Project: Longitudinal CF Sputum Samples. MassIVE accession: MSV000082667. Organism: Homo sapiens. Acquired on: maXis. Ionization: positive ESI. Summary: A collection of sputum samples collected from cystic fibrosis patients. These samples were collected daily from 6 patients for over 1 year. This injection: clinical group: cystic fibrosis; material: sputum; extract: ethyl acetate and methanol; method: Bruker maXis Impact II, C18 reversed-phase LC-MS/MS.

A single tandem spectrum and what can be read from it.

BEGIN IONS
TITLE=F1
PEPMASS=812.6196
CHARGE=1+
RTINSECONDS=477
812.621 16 C46H87NO8P+ (precursor)
810.606 3
808.584 4
794.181 4
790.573 3
777.267 5
704.008 4
677.536 4
672.198 3
666.771 5
607.560 4
601.151 4
596.440 3
591.553 4
573.685 5
534.422 4
504.617 6
504.299 5
502.319 4
492.683 5
454.175 3
443.253 5
412.181 3
321.240 3
308.301 4
308.100 3
273.112 4
264.275 5
229.145 3
204.086 7 C8H14NO5+
186.073 9
185.079 10 C9H13O4+
184.072 100
159.113 3
151.053 4
133.968 3
END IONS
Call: Lipid: PC 38:3 (C46H86NO8P, [M+H]+). Sum composition; the individual chains are not resolved.
